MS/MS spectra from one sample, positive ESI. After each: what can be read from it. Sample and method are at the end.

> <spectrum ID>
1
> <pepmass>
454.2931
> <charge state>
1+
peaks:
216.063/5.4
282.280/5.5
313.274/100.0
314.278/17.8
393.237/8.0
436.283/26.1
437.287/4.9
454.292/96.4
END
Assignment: [M+H]+ of LPE 16:0, C21H44NO7P (rule-based lipid annotation). Retention time: 4.4 min.
Peak assignments: 454.292 C21H45NO7P+ (precursor); 436.283 C21H43NO6P+ (H2O lost); 393.237 C19H38O6P+ (C2H7NO lost); 313.274 C19H37O3+; 282.280 C18H36NO+; 216.063 C5H15NO6P+

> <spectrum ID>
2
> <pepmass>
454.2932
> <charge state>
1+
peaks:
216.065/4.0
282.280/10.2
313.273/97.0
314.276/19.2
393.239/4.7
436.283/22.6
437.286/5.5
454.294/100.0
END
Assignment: lysophosphatidylethanolamine; LPE 16:0; C21H44NO7P; [M+H]+. Retention time: 4.4 min.
Peak assignments: 454.294 C21H45NO7P+ (precursor); 436.283 C21H43NO6P+ (H2O lost); 393.239 C19H38O6P+ (C2H7NO lost); 313.273 C19H37O3+; 282.280 C18H36NO+

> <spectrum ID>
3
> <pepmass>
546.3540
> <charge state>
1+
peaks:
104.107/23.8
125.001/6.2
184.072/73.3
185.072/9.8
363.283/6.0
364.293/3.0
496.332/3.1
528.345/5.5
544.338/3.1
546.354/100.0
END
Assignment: LPC 20:3, C28H52NO7P, [M+H]+; lysophosphatidylcholine by its class-specific fragments. Retention time: 4.5 min.
Peak assignments: 546.354 C28H53NO7P+ (precursor); 528.345 C28H51NO6P+ (H2O lost); 184.072 C5H15NO4P+; 125.001 C2H6O4P+; 104.107 C5H14NO+

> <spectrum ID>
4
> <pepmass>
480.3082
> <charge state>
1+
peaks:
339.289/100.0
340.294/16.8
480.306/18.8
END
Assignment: Fragments are those of a lysophosphatidylethanolamine. Mass fits LPE 18:1, C23H46NO7P, as [M+H]+. Retention time: 4.5 min.
Peak assignments: 480.306 C23H47NO7P+ (precursor); 339.289 C21H39O3+

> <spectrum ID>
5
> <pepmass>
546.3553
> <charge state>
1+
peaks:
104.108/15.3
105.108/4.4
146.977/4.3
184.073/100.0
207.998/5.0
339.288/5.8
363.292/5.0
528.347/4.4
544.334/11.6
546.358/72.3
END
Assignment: C28H53NO7P+; most likely C28H52NO7P as [M+H]+. No structure assigned. (p = 0.94). Retention time: 4.5 min.
Peak assignments: 546.358 C28H53NO7P+ (precursor); 528.347 C28H51NO6P+ (H2O lost); 339.288 C21H39O3+; 184.073 C5H15NO4P+; 104.108 C5H14NO+

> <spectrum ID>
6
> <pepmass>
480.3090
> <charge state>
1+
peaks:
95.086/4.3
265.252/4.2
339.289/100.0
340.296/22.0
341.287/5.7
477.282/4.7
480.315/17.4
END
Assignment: [M+H]+ of LPE 18:1, C23H46NO7P (rule-based lipid annotation). Retention time: 4.5 min.
Peak assignments: 339.289 C21H39O3+; 265.252 C18H33O+; 95.086 C7H11+

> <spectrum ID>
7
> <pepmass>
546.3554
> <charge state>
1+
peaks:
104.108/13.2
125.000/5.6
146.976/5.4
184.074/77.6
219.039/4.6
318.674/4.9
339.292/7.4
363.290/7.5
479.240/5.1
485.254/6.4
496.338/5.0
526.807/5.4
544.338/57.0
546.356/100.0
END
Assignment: Fragments are those of a lysophosphatidylcholine. Mass fits LPC 20:3, C28H52NO7P, as [M+H]+. Retention time: 4.5 min.
Peak assignments: 546.356 C28H53NO7P+ (precursor); 496.338 C24H51NO7P+ (C4H2 lost); 363.290 C23H39O3+; 339.292 C21H39O3+; 184.074 C5H15NO4P+; 125.000 C2H6O4P+; 104.108 C5H14NO+

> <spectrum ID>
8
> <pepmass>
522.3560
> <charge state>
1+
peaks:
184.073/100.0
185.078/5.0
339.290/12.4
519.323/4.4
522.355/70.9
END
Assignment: [M+H]+ of LPC 18:1, C26H52NO7P (rule-based lipid annotation). Double-bond position and branching are not determined. Retention time: 4.5 min.
Peak assignments: 522.355 C26H53NO7P+ (precursor); 339.290 C21H39O3+; 184.073 C5H15NO4P+

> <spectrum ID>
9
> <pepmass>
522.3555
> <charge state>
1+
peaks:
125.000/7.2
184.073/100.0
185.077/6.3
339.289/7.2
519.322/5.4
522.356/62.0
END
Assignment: The ion is C26H53NO7P+. (p = 1.00). Retention time: 4.5 min.
Peak assignments: 522.356 C26H53NO7P+ (precursor); 339.289 C21H39O3+; 184.073 C5H15NO4P+; 125.000 C2H6O4P+

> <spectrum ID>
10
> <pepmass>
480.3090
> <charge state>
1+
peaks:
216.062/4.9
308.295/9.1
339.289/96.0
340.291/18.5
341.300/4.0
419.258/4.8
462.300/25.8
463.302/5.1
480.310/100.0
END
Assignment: Level 3: LPE 18:1 | C23H46NO7P | [M+H]+. Retention time: 4.6 min.
Peak assignments: 480.310 C23H47NO7P+ (precursor); 462.300 C23H45NO6P+ (H2O lost); 419.258 C21H40O6P+ (C2H7NO lost); 339.289 C21H39O3+; 308.295 C20H38NO+; 216.062 C5H15NO6P+

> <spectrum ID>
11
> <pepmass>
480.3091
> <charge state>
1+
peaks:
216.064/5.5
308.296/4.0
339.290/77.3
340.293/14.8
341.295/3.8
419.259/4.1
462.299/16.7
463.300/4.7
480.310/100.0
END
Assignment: LPE 18:1, C23H46NO7P, [M+H]+; lysophosphatidylethanolamine by its class-specific fragments. Retention time: 4.6 min.
Peak assignments: 480.310 C23H47NO7P+ (precursor); 462.299 C23H45NO6P+ (H2O lost); 339.290 C21H39O3+; 308.296 C20H38NO+; 216.064 C5H15NO6P+

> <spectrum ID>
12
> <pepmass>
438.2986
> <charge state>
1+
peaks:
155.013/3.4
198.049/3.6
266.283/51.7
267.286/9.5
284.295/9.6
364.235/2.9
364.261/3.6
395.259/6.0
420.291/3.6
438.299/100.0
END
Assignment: C21H45NO6P+; most likely C21H44NO6P as [M+H]+. No structure assigned. (p = 0.93). Retention time: 4.6 min.
Peak assignments: 438.299 C21H45NO6P+ (precursor); 364.261 C18H39NO4P+ (C3H6O2 lost); 284.295 C18H38NO+; 266.283 C18H36N+

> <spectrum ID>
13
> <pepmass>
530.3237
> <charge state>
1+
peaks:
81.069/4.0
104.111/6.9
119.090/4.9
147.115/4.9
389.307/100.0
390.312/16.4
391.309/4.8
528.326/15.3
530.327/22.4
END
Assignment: lysophosphatidylethanolamine; LPE 22:4; C27H48NO7P; [M+H]+. Retention time: 4.6 min.
Peak assignments: 530.327 C27H49NO7P+ (precursor); 389.307 C25H41O3+; 81.069 C6H9+

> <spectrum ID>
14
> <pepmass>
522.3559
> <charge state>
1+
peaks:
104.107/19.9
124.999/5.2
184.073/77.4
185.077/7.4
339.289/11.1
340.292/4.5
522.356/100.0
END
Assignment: LPC 18:1, C26H52NO7P, [M+H]+; lysophosphatidylcholine by its class-specific fragments. Retention time: 4.7 min.
Peak assignments: 522.356 C26H53NO7P+ (precursor); 339.289 C21H39O3+; 184.073 C5H15NO4P+; 124.999 C2H6O4P+; 104.107 C5H14NO+

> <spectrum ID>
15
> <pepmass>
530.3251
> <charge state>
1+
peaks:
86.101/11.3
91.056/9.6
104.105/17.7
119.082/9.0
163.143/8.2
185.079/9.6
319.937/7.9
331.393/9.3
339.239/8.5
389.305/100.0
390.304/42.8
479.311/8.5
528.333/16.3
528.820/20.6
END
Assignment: Fragments are those of a lysophosphatidylethanolamine. Mass fits LPE 22:4, C27H48NO7P, as [M+H]+. Retention time: 4.7 min.
Peak assignments: 389.305 C25H41O3+

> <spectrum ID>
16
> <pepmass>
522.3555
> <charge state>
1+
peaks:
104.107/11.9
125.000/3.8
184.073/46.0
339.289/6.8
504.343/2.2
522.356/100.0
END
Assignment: Level 3: LPC 18:1 | C26H52NO7P | [M+H]+. Retention time: 4.7 min.
Peak assignments: 522.356 C26H53NO7P+ (precursor); 504.343 C26H51NO6P+ (H2O lost); 339.289 C21H39O3+; 184.073 C5H15NO4P+; 125.000 C2H6O4P+; 104.107 C5H14NO+

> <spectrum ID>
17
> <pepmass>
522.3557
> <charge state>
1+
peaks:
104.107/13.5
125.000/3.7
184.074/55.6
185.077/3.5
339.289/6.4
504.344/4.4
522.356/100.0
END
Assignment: Lipid: LPC 18:1 (C26H52NO7P, [M+H]+). Retention time: 4.7 min.
Peak assignments: 522.356 C26H53NO7P+ (precursor); 504.344 C26H51NO6P+ (H2O lost); 339.289 C21H39O3+; 184.074 C5H15NO4P+; 125.000 C2H6O4P+; 104.107 C5H14NO+

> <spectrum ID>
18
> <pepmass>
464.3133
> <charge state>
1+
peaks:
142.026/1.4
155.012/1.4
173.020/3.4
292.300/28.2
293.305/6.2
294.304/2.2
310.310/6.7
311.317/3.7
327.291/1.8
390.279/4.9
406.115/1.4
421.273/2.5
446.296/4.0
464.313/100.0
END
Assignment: C23H46NO6P, [M+H]+: LPE O-18:2 or an isomer (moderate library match). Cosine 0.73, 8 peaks. Retention time: 4.9 min.
Peak assignments: 464.313 C23H47NO6P+ (precursor); 390.279 C20H41NO4P+ (C3H6O2 lost); 310.310 C20H40NO+; 292.300 C20H38N+; 173.020 C3H10O6P+

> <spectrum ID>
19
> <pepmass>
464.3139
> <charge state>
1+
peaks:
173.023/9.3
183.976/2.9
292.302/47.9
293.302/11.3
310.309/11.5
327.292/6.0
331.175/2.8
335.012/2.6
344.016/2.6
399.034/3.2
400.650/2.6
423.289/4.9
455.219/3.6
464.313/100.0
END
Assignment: The ion is C23H47NO6P+. Class: Glycerophospholipids. (p = 0.96). Retention time: 4.9 min.
Peak assignments: 464.313 C23H47NO6P+ (precursor); 423.289 C21H44O6P+ (C2H3N lost); 327.292 C20H39O3+; 310.309 C20H40NO+; 292.302 C20H38N+

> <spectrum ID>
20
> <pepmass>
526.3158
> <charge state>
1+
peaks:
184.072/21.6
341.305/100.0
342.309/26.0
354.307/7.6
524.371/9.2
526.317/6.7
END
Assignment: [M+H]+ of LPS 18:0, C24H48NO9P. (p = 0.90). Retention time: 5.2 min.
Peak assignments: 526.317 C24H49NO9P+ (precursor); 341.305 C21H41O3+; 184.072 C5H15NO4P+

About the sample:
Organism: Mus musculus
Instrument: maXis
Preparation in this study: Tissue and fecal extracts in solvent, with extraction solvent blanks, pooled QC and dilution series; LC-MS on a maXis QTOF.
Study: CalTech murine model autism study
MassIVE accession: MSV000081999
